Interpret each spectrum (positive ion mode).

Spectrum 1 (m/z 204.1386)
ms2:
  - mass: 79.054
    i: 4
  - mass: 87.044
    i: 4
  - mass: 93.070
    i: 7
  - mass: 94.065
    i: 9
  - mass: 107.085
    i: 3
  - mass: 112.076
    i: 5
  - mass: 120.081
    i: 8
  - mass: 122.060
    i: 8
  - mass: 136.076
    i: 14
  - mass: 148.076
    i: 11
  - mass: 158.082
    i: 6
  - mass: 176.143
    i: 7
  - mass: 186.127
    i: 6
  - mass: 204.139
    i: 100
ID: The ion is C13H18NO+. Confidence 0.99. It comes off at 3.5 min.

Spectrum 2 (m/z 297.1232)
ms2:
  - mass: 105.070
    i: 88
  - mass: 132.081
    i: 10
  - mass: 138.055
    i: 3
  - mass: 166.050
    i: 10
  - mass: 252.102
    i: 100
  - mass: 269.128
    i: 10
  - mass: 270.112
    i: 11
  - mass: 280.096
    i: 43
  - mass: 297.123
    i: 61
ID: Assigned ions: 280.096 C17H14NO3+, 270.112 C16H16NO3+, 252.102 C16H14NO2+, 105.070 C8H9+. Ion formula probably C17H17N2O3+. Confidence 0.66. It comes off at 3.5 min.

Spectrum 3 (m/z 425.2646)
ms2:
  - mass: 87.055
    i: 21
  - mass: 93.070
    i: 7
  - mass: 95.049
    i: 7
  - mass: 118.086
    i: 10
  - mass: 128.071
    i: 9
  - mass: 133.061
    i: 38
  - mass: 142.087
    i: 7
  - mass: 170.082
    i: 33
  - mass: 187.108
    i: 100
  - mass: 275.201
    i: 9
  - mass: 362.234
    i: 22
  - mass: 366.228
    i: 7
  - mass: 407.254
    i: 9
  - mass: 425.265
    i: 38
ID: Ion formula probably C22H37N2O6+. Confidence 0.89. It comes off at 3.6 min.

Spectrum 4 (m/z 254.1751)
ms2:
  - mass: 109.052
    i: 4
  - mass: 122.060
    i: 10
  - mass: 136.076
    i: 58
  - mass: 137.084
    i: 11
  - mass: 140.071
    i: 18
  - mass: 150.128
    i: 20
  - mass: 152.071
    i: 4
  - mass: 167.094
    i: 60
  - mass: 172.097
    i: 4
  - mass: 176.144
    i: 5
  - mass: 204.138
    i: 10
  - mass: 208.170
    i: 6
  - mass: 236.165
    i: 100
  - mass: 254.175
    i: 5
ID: C14H24NO3+; most likely C14H23NO3 as [M+H]+. No structure assigned. Confidence 0.94. It comes off at 3.4 min.

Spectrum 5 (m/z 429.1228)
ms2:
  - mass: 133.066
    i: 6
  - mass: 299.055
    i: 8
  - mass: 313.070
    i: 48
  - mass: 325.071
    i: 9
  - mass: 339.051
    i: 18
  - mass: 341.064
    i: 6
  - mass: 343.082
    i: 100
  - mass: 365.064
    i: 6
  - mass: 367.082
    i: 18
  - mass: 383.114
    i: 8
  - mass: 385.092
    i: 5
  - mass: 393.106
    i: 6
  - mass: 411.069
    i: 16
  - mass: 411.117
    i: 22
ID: No confident match or formula. It comes off at 3.5 min.

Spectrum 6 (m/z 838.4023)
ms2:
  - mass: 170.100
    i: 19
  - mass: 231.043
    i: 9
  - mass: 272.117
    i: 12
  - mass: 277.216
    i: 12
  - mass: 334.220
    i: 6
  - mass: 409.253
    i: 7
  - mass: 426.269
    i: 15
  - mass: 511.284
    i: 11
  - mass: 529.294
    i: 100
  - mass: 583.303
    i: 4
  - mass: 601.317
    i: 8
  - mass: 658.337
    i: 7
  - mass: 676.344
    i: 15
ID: No confident match or formula. It comes off at 3.6 min.

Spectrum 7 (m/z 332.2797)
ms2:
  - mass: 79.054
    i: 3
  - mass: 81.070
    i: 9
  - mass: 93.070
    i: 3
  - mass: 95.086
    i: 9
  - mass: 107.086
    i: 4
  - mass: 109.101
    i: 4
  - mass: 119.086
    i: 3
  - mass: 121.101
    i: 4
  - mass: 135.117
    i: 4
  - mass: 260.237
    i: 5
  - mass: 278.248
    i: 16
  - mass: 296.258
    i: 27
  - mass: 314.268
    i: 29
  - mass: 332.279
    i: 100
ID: C18H38NO4+; most likely C18H37NO4 as [M+H]+. No structure assigned. Confidence 0.87. It comes off at 3.4 min.

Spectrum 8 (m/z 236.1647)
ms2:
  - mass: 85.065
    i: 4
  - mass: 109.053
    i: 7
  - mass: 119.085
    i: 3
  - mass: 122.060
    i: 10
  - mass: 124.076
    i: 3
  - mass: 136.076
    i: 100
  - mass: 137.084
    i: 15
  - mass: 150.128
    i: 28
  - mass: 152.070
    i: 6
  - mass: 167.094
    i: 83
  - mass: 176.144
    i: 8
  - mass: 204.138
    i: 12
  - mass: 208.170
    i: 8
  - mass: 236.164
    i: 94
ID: Peaks explained: 208.170 C13H22NO+, 204.138 C13H18NO+, 176.144 C12H18N+, 150.128 C10H16N+, 136.076 C8H10NO+, 122.060 C7H8NO+. The ion is C14H22NO2+. Confidence 0.99. May be an in-source fragment of scan 4. It comes off at 3.5 min.

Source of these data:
Organism: Zea mays
Mass spectrometer: Q-Exactive
Preparation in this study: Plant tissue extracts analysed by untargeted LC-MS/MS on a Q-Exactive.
Material: sprout
Treatment: uninoculated control
Time: time point T4
Project: Corn Time Laps II
